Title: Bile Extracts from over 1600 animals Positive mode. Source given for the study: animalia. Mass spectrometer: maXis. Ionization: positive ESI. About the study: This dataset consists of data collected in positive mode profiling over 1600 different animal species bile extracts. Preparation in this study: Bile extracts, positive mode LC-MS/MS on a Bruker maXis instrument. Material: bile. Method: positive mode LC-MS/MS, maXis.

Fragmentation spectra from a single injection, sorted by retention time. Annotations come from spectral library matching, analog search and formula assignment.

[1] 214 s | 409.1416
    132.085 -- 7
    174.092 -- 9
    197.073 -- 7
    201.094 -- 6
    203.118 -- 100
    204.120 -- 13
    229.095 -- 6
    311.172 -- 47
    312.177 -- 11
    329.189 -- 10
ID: Likely formula C19H24N2O6S ([M+H]+, ion C19H25N2O6S+).
Candidates for C19H24N2O6S [M+H]+, with the chance of each: O=C(C1CCC(OS(=O)(=O)O)CC1)N1CC(=O)N2CCc3ccccc3C2C1 (in silico) 0.15 | other 0.85
Peak formulas, by exact mass: 132.085 C6H14NS+ | 174.092 C11H12NO+ | 197.073 C9H13N2OS+ | 201.094 C10H17O2S+ | 203.118 C12H15N2O+

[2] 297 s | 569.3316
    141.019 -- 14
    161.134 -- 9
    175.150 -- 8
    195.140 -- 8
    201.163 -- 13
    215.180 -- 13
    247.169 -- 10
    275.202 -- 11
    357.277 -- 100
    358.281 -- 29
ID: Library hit: 23-carboxy-7-hydroxy-24-norcholan-3-yl b-D-glucopyranosiduronic acid; C30H48O10; [M+H]+; CC(CCC(=O)O)C1CCC2C3C(O)CC4CC(OC5OC(C(=O)O)C(O)C(O)C5O)CCC4(C)C3CCC12C. Ambiguous: CC(CCC(=O)O)C1CCC2C3CCC4CC(OC5OC(C(=O)O)C(O)C(O)C5O)CCC4(C)C3CC(O)C12C fits too. (Steroids and steroid derivatives).
Peak formulas, by exact mass: 141.019 C6H5O4+ | 161.134 C12H17+ | 201.163 C15H21+ | 215.180 C16H23+ | 247.169 C16H23O2+ | 275.202 C18H27O2+ | 357.277 C24H37O2+

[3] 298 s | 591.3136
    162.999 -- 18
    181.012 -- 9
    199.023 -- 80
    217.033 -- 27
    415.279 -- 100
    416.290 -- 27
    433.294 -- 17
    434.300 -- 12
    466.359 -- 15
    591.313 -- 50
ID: Likely formula C30H48O10 ([M+Na]+, ion C30H48NaO10+). Class: Steroids and steroid derivatives.
Candidates for C30H48O10 [M+Na]+, with the chance of each: chenodeoxycholoyl-24-O-(beta-glucuronate), CC(CCC(=O)OC1OC(C(=O)O)C(O)C(O)C1O)C1CCC2C3C(O)CC4CC(O)CCC4(C)C3CCC12C 0.18 | hyodeoxycholate 6-O-(beta-glucuronate), CC(CCC(=O)O)C1CCC2C3CC(OC4OC(C(=O)O)C(O)C(O)C4O)C4CC(O)CCC4(C)C3CCC12C 0.10 | CC(CCC(=O)O)C1CCC2C3C(O)CC4CC(OC5OC(C(=O)O)C(O)C(O)C5O)CCC4(C)C3CCC12C 0.07 | deoxycholoyl-24-O-(beta-glucuronate), CC(CCC(=O)OC1OC(C(=O)O)C(O)C(O)C1O)C1CCC2C3CCC4CC(O)CCC4(C)C3CC(O)C12C 0.07 | other 0.58
Peak formulas, by exact mass: 162.999 C6H4NaO4+ | 415.279 C24H40NaO4+ | 591.313 C30H48NaO10+ (precursor)

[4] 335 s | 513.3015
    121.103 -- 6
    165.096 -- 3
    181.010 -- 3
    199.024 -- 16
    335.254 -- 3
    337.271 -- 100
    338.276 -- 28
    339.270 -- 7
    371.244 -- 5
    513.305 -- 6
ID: Likely formula C25H46O9 ([M+Na]+, ion C25H46NaO9+).
Peak formulas, by exact mass: 199.024 C8H7O6+ | 337.271 C19H38NaO3+ | 339.270 C24H35O+ | 371.244 C20H35O6+ | 513.305 C25H46NaO9+ (precursor)

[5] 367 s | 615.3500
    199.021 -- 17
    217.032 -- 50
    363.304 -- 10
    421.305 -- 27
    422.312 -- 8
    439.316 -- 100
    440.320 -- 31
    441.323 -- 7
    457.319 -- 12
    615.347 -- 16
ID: Likely formula C33H52O9 ([M+Na]+, ion C33H52NaO9+).
Peak formulas, by exact mass: 199.021 C6H8NaO6+ | 217.032 C6H10NaO7+ | 421.305 C27H42NaO2+ | 439.316 C27H44NaO3+ | 457.319 C25H45O7+ | 615.347 C33H52NaO9+ (precursor)
